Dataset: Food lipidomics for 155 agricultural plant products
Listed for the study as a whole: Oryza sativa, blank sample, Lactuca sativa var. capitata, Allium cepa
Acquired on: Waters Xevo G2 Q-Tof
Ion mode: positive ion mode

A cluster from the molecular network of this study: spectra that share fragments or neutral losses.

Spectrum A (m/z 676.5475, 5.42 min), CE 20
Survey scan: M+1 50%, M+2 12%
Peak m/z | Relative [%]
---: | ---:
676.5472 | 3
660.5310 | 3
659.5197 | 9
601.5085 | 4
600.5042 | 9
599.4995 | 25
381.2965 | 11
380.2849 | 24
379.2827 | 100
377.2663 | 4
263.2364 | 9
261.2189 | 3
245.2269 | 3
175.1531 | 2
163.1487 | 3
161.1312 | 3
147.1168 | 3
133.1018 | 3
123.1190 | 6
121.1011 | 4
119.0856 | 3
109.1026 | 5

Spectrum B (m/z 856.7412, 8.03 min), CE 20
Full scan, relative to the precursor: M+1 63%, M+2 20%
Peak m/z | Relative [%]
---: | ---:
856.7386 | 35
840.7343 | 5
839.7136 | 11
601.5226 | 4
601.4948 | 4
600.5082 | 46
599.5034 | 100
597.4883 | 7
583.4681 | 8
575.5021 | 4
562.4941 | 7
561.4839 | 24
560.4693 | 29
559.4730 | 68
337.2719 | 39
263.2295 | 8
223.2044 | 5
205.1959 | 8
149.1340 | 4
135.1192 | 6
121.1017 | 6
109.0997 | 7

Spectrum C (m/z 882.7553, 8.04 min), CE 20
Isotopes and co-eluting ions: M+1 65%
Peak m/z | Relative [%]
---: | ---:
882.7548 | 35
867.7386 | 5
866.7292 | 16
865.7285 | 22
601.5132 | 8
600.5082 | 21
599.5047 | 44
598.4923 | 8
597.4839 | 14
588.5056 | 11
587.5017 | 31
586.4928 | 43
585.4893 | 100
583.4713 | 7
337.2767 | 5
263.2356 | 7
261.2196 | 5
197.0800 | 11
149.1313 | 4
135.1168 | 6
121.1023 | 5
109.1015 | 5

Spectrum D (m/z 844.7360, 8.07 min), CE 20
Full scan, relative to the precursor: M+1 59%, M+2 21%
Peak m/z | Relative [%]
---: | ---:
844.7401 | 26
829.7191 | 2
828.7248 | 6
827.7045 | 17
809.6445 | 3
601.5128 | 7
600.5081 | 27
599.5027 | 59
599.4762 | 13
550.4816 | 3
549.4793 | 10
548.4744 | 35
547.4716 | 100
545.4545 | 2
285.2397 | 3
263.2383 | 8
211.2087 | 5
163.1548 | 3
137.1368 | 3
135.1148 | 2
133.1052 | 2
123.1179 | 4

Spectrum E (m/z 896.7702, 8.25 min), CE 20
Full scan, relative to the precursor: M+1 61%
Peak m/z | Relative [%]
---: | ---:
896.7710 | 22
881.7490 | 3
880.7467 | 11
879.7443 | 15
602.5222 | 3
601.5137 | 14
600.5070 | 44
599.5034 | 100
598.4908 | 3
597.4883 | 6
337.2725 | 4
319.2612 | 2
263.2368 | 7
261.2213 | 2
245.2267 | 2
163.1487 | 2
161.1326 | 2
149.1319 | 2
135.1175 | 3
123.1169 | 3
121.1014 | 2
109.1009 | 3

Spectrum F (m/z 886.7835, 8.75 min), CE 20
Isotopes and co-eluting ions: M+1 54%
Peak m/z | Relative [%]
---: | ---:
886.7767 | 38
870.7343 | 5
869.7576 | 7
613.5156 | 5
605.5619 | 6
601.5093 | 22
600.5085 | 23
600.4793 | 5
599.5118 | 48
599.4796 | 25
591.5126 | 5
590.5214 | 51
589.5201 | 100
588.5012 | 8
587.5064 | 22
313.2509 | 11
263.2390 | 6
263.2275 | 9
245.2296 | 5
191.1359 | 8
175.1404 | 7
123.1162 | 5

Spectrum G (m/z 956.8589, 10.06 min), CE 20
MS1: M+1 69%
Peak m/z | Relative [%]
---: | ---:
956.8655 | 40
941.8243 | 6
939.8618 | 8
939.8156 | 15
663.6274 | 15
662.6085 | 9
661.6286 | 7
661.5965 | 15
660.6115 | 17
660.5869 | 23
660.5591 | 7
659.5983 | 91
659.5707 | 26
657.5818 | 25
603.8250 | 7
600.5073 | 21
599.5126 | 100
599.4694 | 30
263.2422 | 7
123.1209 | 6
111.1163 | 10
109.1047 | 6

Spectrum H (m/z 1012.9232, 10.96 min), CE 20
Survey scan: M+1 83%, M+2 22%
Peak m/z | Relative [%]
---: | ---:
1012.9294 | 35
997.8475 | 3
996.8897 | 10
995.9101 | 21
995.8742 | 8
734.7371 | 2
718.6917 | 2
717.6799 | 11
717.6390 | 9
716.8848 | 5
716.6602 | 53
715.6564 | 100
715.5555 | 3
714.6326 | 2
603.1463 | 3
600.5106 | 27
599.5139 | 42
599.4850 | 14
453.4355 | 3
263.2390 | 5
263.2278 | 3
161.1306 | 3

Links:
C = A +C15H26 (206.2078)
E = A +C16H28 (220.2226)
D = A +C12H24 (168.1885)
C = B +C2H2 (26.0141)
H = C +C9H22 (130.1679)
G = D +C8H16 (112.1228)
F = D +C3H6 (42.0475)

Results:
A: Ion formula probably C41H74NO6+.
C: Fragments: 865.7285 C56H97O6+, 599.5047 C39H67O4+, 597.4839 C39H65O4+, 587.5017 C38H67O4+, 585.4893 C38H65O4+, 197.0800 C10H13O4+. triacylglycerol; TG 53:6; C56H96O6; [M+NH4]+. Sum composition; the individual chains are not resolved.
E: Lipid: TG 54:6 (C57H98O6, [M+NH4]+).
D: [M+NH4]+ of TG 50:4, C53H94O6 (rule-based lipid annotation).
B: Ion formula C54H98NO6+; adduct and structure open. Class: Glycerolipids.
H: Ion formula C65H122NO6+; adduct and structure open. Class: Glycerolipids.
G: Assigned ions: 663.6274 C43H83O4+, 660.6115 C39H82NO6+, 660.5869 C42H78NO4+, 659.5983 C43H79O4+, 657.5818 C43H77O4+, 111.1163 C8H15+. Ion formula C61H114NO6+; adduct and structure open. Class: Glycerolipids.
F: Main product ions: 589.5201 C38H69O4+, 587.5064 C38H67O4+. Ion formula C56H104NO6+; adduct and structure open. Class: Glycerolipids.
